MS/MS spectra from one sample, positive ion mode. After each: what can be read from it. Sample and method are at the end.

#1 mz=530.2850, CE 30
strong (>30%): 119.0853 [C9H11+] 184.0730
medium (5-30%): 104.1068 [C5H14NO+] 133.0645 [C9H9O+]
[M+Na]+ of PE 19:1, C24H46NO8P. This ion alone may not settle the call. (p = 0.91). Retention time: 3.5 min.

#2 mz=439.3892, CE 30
strong (>30%): 380.3155 [C23H42NO3+ loss of C3H9N] 439.3887 [C26H51N2O3+ (precursor)]
medium (5-30%): 59.0602 [C2H7N2+] 60.0475 60.0808 [C3H10N+] 83.0855 [C6H11+] 85.0284 [C4H5O2+] 88.1123 [C5H14N+] 95.0858 [C7H11+] 109.1012 [C8H13+] 123.0797 [C8H11O+] 133.0859 184.0746 265.2532 343.2673
weak (<5%): 76.9904
Composition C26H51N2O3+; not identified further. (p = 0.95). Retention time: 3.6 min.

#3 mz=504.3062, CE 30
strong (>30%): 461.2635 [C21H43NaO7P+ loss of C2H5N]
medium (5-30%): 59.0605 88.1119 95.0851 [C7H11+] 120.9662 131.0697 187.0966 341.3062 443.2534 [C21H41NaO6P+ loss of C2H7NO] 462.2670 469.3529 504.3055 [C23H48NNaO7P+ (precursor)]
weak (<5%): 109.1015 [C8H13+]
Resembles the [M+Na]+ spectrum of LPE 18:1 (m/z 502.2904); the precursor differs by +H2. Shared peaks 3, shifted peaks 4. Formula C23H48NO7P, [M+Na]+. The link is tentative. Retention time: 4.2 min.

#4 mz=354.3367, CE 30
strong (>30%): 59.9003 69.0698 [C5H9+] 81.0698 [C6H9+] 83.0856 [C6H11+] 89.9173 95.0851 [C7H11+] 97.1013 [C7H13+] 109.1008 [C8H13+] 111.1165 [C8H15+] 123.1169 [C9H15+] 125.1326 [C9H17+] 133.1012 [C10H13+] 337.3074 338.3409
Composition C22H44NO2+; not identified further. (p = 0.99). Retention time: 3.9 min.

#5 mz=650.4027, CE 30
strong (>30%): 184.0731 [C5H15NO4P+]
weak (<5%): 86.0956 185.0772
[M]+ of PC 24:2;O2, C32H61NO10P. (p = 0.90). Retention time: 3.7 min.

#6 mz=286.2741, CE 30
strong (>30%): 62.0601 [C2H8NO+] 102.1373 136.9949 209.9977 239.2418 286.2726 [C17H36NO2+ (precursor)]
NAE 15:0, C17H35NO2, [M+H]+; N-acylethanolamine by its class-specific fragments. Retention time: 3.4 min.

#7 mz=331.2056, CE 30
strong (>30%): 331.2057 [C24H27O+ (precursor)]
medium (5-30%): 119.0853 [C9H11+] 145.1017 [C11H13+ loss of C13H14O] 197.1326 [C15H17+ loss of C9H10O] 298.1719 [C23H22+•] 313.1949 [C24H25+ loss of H2O]
weak (<5%): 59.0602 84.9968 86.9196 169.0855 193.8628 271.1454
Ion C24H27O+, likely [M+H]+ of C24H26O; structure open. (p = 0.94). Retention time: 4.1 min.
Ranked candidates for C24H26O [M+H]+: 2,6-bis[(3,4-dimethylphenyl)methylidene]cyclohexan-1-one, Cc1ccc(C=C2CCCC(=Cc3ccc(C)c(C)c3)C2=O)cc1C (0.28) | 2,6-bis[(2,4-dimethylphenyl)methylidene]cyclohexan-1-one, Cc1ccc(C=C2CCCC(=Cc3ccc(C)cc3C)C2=O)c(C)c1 (0.07) | Cc1cc(C)cc(C=C2CCCC(=Cc3cc(C)cc(C)c3)C2=O)c1 (in silico) (0.05) | 2,6-bis[(2,5-dimethylphenyl)methylidene]cyclohexan-1-one, Cc1ccc(C)c(C=C2CCCC(=Cc3cc(C)ccc3C)C2=O)c1 (0.04) | none of these (0.56)

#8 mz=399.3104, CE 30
strong (>30%): 95.0852 [C7H11+] 117.0543 [C5H9O3+] 135.1171 [C10H15+] 265.2525 [C18H33O+ loss of C5H10O4] 339.2898 [C21H39O3+ loss of C2H4O2] 399.3060 [C23H43O5+ (precursor)]
medium (5-30%): 55.0541 57.0333 57.0700 [C4H9+] 59.0605 69.0698 [C5H9+] 71.0855 [C5H11+] 81.0700 [C6H9+] 83.0856 [C6H11+] 85.1015 [C6H13+] 93.0698 [C7H9+] 97.0650 [C6H9O+] 97.1009 [C7H13+] 109.1011 [C8H13+] 111.1170 [C8H15+] 121.1012 [C9H13+] 123.1164 [C9H15+] 149.1328 [C11H17+] 151.1488 [C11H19+] 163.1479 [C12H19+] 165.1632 [C12H21+] 167.1432 [C11H19O+] 191.1784 [C14H23+] 225.8102 247.2430 272.2816 361.8980
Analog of MG 18:1; mass difference +42.0106, +C2H2O. (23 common, 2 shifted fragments) Likely C23H42O5, observed as [M+H]+. Most simply an acetyl group added, position undetermined. Treat the relationship as a lead only. Retention time: 3.4 min.

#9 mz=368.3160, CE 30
strong (>30%): 50.9772 109.1015 [C8H13+] 181.1593 [C12H21O+ loss of C10H21NO2] 251.2360 [C17H31O+ loss of C5H11NO2]
Composition C22H42NO3+; not identified further. (p = 0.90). Retention time: 3.8 min.

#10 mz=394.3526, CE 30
strong (>30%): 89.0594 133.0863 195.1233 [C8H19O5+ loss of C13H29N]
medium (5-30%): 57.0697 [C4H9+] 95.0858 [C7H11+] 178.9848 249.0450 285.9262
Ion C21H48NO5+, likely [M+NH4]+ of C21H44O5; structure open. (p = 0.94). Retention time: 3.8 min.
Ranked candidates for C21H44O5 [M+NH4]+: 2-[2-[2-(2-tridecoxyethoxy)ethoxy]ethoxy]ethanol, CCCCCCCCCCCCCOCCOCCOCCOCCO (0.13) | 2-[2-[2-(2-tridecan-7-yloxyethoxy)ethoxy]ethoxy]ethanol, CCCCCCC(CCCCCC)OCCOCCOCCOCCO (0.06) | CCCCCCCCCCCC(C)OCCOCCOCCOCCO (in silico) (0.04) | none of these (0.77)

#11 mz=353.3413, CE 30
strong (>30%): 69.0698 [C5H9+] 83.0856 [C6H11+] 95.0851 [C7H11+] 97.1009 [C7H13+] 109.1013 [C8H13+] 111.1169 [C8H15+] 123.0805 [C8H11O+] 123.1167 [C9H15+] 135.1172 [C10H15+] 137.1327 [C10H17+] 151.1485 [C11H19+] 181.1592 [C12H21O+ loss of C11H24O]
medium (5-30%): 66.0480 109.9572 147.8429 149.1322 [C11H17+] 163.1463 175.2159 224.2192 265.8021
Composition C23H45O2+; not identified further. (p = 0.99). Retention time: 3.6 min.

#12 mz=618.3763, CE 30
strong (>30%): 137.0594 [C8H9O2+] 184.0734 [C5H15NO4P+] 477.3569 [C29H49O5+ loss of C2H8NO4P]
medium (5-30%): 81.0702 [C6H9+] 95.0855 [C7H11+] 102.0915 [C5H12NO+] 109.8672 118.1225 [C6H16NO+] 123.1166 [C9H15+] 169.8108 228.8034 271.8792 286.7061 341.3057 465.3590
Composition C31H57NO9P+; not identified further. (p = 0.96). Retention time: 4.1 min.

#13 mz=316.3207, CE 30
strong (>30%): 60.0444 79.8946 83.0852 [C6H11+] 102.0913 111.0441 298.3102 [C19H40NO+ loss of H2O]
Composition C19H42NO2+; not identified further. (p = 0.99). Retention time: 3.4 min.

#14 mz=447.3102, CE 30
strong (>30%): 95.0855 [C7H11+] 303.2314 [C20H31O2+ loss of C7H12O3]
medium (5-30%): 81.0604 88.1119 109.1009 [C8H13+] 121.1012 [C9H13+] 123.1165 [C9H15+] 127.0750 [C7H11O2+] 191.1072 [C12H15O2+] 207.2108 [C15H27+] 294.7744 321.2435
Best ion formula, uncertain: C27H43O5+. (p = 0.85). Retention time: 3.6 min.

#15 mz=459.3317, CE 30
strong (>30%): 117.0542 [C5H9O3+] 381.2995 [C23H41O4+ loss of C2H6O3]
medium (5-30%): 69.0696 [C5H9+] 95.0854 [C7H11+] 109.1011 [C8H13+] 111.1164 [C8H15+] 121.1015 [C9H13+] 123.1178 265.2538 339.2887 [C21H39O3+ loss of C4H8O4] 382.3077
Ion C25H47O7+, likely [M+H]+ of C25H46O7; structure open. (p = 0.98). Retention time: 3.7 min.
Ranked candidates for C25H46O7 [M+H]+: CCCCCCCCCCCCCCCC(CC(=O)OC(CO)COC(C)=O)OC(C)=O (0.09) | none of these (0.91)

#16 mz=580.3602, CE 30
strong (>30%): 184.0731 [C5H15NO4P+] 439.3419 [C26H47O5+ loss of C2H8NO4P]
medium (5-30%): 71.0492 [C4H7O+] 75.9344 88.1119 [C5H14N+] 99.0444 [C5H7O2+]
Composition C28H55NO9P+; not identified further. Class: Glycerophospholipids. (p = 0.96). Retention time: 4.2 min.

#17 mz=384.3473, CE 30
strong (>30%): 284.2582 [C17H34NO2+ loss of C6H12O] 384.3467 [C23H46NO3+ (precursor)]
medium (5-30%): 88.1120 [C5H14N+] 227.2003 [C14H27O2+ loss of C9H19NO] 244.2292 338.3396
Ion C23H46NO3+, likely [M+H]+ of C23H45NO3; structure open. (p = 0.92). Retention time: 4.1 min.

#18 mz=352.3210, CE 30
strong (>30%): 69.0698 [C5H9+] 81.0700 [C6H9+] 83.0857 [C6H11+] 95.0853 [C7H11+] 97.0653 [C6H9O+] 101.0597 [C5H9O2+] 109.1012 [C8H13+] 123.1166 [C9H15+] 131.0703 335.2961
Composition C22H42NO2+; not identified further. (p = 0.99). Retention time: 3.6 min.
Ranked candidates for C22H38O2 [M+NH4]+: CCOC(=O)CC(C)CCC1=C(C)CCC2C(C)(C)CCCC12C (0.24) | none of these (0.76)

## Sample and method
Acquired on: Thermo Orbitrap ID-X Tribrid
Method: positive mode lipidomics, C18
Run type: pooled QC
Run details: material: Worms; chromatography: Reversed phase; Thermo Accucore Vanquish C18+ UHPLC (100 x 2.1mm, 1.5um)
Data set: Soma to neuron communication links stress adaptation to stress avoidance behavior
